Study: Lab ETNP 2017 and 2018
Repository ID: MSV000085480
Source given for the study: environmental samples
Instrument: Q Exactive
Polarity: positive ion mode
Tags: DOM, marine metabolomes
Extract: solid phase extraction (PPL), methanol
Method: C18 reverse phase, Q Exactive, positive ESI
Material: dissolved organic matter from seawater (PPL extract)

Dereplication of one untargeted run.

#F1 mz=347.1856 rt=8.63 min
107.0854 : 17 C8H11+ / 119.0859 : 17 C9H11+ / 121.1012 : 51 C9H13+ / 133.1007 : 17 C10H13+ / 145.1012 : 17 C11H13+ / 157.1008 : 18 C12H13+ / 159.1168 : 27 C12H15+ / 161.1329 : 25 C12H17+ / 201.1270 : 18 C14H17O+ / 205.1219 : 26 C13H17O2+ / 221.1539 : 31 C14H21O2+ / 227.1431 : 24 C16H19O+ / 229.1224 : 18 C15H17O2+ / 241.1590 : 22 C17H21O+ / 245.1541 : 18 C16H21O2+ / 259.1695 : 19 C17H23O2+ / 269.1536 : 28 C18H21O2+ / 287.1643 : 29 C18H23O3+ / 301.1804 : 21 C19H25O3+ / 315.1587 : 25 C19H23O4+ / 329.1740 : 41 C20H25O4+ / 347.1852 : 100 C20H27O5+ (precursor)
Annotation: The ion is C20H27O5+.

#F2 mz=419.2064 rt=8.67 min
95.0493 : 8 C6H7O+ / 105.0700 : 8 C8H9+ / 107.0855 : 8 C8H11+ / 109.0646 : 8 C7H9O+ / 119.0857 : 20 C9H11+ / 121.1011 : 8 C9H13+ / 133.1012 : 8 C10H13+ / 157.1015 : 13 C12H13+ / 159.1177 : 12 C12H15+ / 197.0960 : 9 C14H13O+ / 267.1387 : 8 C18H19O2+ / 281.1543 : 17 C19H21O2+ / 285.1485 : 8 C18H21O3+ / 309.1477 : 12 C20H21O3+ / 309.1832 : 8 / 313.1797 : 14 C20H25O3+ / 341.1762 : 14 / 355.1914 : 12 C22H27O4+ / 369.1694 : 8 C22H25O5+ / 383.1846 : 8 C23H27O5+ / 401.1957 : 19 C23H29O6+ / 419.2089 : 100 C23H31O7+ (precursor)
Annotation: The ion is C23H31O7+.

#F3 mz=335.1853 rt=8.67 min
97.0284 : 35 C5H5O2+ / 107.0856 : 23 C8H11+ / 119.0855 : 25 C9H11+ / 121.1010 : 28 C9H13+ / 123.0805 : 22 C8H11O+ / 133.1013 : 24 C10H13+ / 145.1013 : 23 C11H13+ / 173.1326 : 24 C13H17+ / 187.1114 : 23 C13H15O+ / 205.1224 : 22 C13H17O2+ / 215.1069 : 26 C14H15O2+ / 215.1431 : 24 C15H19O+ / 233.1175 : 56 C14H17O3+ / 243.1378 : 33 C16H19O2+ / 257.1536 : 47 C17H21O2+ / 271.1686 : 27 C18H23O2+ / 275.1641 : 36 C17H23O3+ / 285.1485 : 23 C18H21O3+ / 289.1794 : 31 C18H25O3+ / 303.1591 : 44 C18H23O4+ / 317.1742 : 58 C19H25O4+ / 335.1855 : 100 C19H27O5+ (precursor)
Annotation: The ion is C19H27O5+.

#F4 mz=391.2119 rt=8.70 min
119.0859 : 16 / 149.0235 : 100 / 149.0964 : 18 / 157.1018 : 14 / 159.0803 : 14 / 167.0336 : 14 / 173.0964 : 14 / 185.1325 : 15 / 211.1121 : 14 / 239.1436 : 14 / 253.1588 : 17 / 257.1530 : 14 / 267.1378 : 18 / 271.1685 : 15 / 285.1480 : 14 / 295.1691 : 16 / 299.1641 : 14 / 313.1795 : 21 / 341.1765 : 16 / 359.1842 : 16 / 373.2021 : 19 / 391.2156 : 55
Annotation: Not annotated.

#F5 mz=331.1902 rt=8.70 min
107.0855 : 17 C8H11+ / 119.0855 : 16 C9H11+ / 157.1012 : 17 C12H13+ / 171.1166 : 17 C13H15+ / 183.1170 : 15 C14H15+ / 211.1120 : 20 C15H15O+ / 211.1481 : 15 C16H19+ / 225.1277 : 19 C16H17O+ / 239.1430 : 74 C17H19O+ / 243.1378 : 15 C16H19O2+ / 253.1589 : 19 C18H21O+ / 257.1540 : 29 C17H21O2+ / 271.1328 : 19 C17H19O3+ / 271.1689 : 37 C18H23O2+ / 281.1535 : 37 C19H21O2+ / 285.1843 : 29 C19H25O2+ / 295.1691 : 16 C20H23O2+ / 299.1281 : 18 / 299.1637 : 34 C19H23O3+ / 313.1431 : 16 / 313.1794 : 46 C20H25O3+ / 331.1900 : 100 C20H27O4+ (precursor)
Annotation: The ion is C20H27O4+.
